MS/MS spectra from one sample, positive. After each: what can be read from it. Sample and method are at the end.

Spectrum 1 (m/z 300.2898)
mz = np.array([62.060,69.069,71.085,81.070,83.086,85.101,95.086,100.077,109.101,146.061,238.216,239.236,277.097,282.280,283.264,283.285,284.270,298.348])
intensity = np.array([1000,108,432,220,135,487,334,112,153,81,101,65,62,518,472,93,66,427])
ion = ["C2H8NO+","C5H9+","C5H11+","C6H9+","C6H11+","C6H13+","C7H11+","C5H10NO+","C8H13+ (loss of C10H25NO2)","","","C16H31O+ (loss of C2H7NO)","","C18H36NO+ (loss of H2O)","C18H35O2+ (loss of NH3)","","",""]
Assignment: Lipid: NAE 16:0 (C18H37NO2, [M+H]+). It comes off at 27.7 min.

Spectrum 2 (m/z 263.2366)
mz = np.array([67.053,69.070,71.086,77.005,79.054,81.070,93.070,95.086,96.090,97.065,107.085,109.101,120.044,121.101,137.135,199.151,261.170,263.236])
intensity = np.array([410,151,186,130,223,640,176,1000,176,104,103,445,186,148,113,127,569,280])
ion = ["C5H7+ (loss of C13H24O)","C5H9+ (loss of C13H22O)","C5H11+ (loss of C13H20O)","","C6H7+ (loss of C12H24O)","C6H9+ (loss of C12H22O)","C7H9+ (loss of C11H22O)","C7H11+ (loss of C11H20O)","","C6H9O+ (loss of C12H22)","C8H11+ (loss of C10H20O)","C8H13+ (loss of C10H18O)","","C9H13+ (loss of C9H18O)","","","","precursor"]
Assignment: The ion is C18H31O+. (p = 1.00). It comes off at 28.3 min.

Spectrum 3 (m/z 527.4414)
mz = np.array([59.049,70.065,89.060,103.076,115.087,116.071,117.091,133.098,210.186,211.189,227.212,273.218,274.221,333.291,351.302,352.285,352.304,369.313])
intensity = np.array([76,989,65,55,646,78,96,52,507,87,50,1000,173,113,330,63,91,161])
ion = ["C3H7O+","C4H8N+","","C5H11O2+","C5H11N2O+","C5H10NO2+","","C5H13N2O2+","C13H24NO+","","C13H27N2O+","C14H29N2O3+","","","C21H39N2O2+ (loss of C9H20O3)","C21H38NO3+ (loss of C9H21NO2)","","C21H41N2O3+ (loss of C9H18O2)"]
Assignment: C30H59N2O5+; most likely C30H58N2O5 as [M+H]+. No structure assigned. (p = 0.99). It comes off at 28.6 min.

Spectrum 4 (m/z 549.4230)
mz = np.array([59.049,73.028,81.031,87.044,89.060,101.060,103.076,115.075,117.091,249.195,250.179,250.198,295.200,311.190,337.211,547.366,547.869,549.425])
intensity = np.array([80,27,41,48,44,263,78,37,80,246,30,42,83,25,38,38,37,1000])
ion = ["C3H7O+","C3H5O2+","C3H6NaO+","C4H7O2+","","C5H9O2+","C5H11O2+","C6H11O2+","C6H13O2+","C13H26N2NaO+","C13H25NNaO2+","","C14H28N2NaO3+","","C16H30N2NaO4+","","","precursor"]
Assignment: C30H58N2NaO5+; most likely C30H58N2O5 as [M+Na]+. No structure assigned. Another ion of the same compound would help confirm this. (p = 0.93). It comes off at 28.6 min.

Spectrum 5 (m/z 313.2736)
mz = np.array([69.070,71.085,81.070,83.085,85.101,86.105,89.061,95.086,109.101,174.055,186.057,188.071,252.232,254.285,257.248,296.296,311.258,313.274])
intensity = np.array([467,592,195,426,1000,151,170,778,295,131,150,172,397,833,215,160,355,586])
ion = ["C5H9+","C5H11+","C6H9+","C6H11+","C6H13+","","","C7H11+","C8H13+","","","","","","C16H33O2+ (loss of C3H4O)","","","precursor"]
Assignment: The ion is C19H37O3+. (p = 1.00). It comes off at 29.1 min.

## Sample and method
Sample origin: Streptomyces
Instrument: maXis
Preparation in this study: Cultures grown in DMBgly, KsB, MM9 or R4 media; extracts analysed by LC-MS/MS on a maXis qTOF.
Medium: R4
Strain: SW4
Dataset: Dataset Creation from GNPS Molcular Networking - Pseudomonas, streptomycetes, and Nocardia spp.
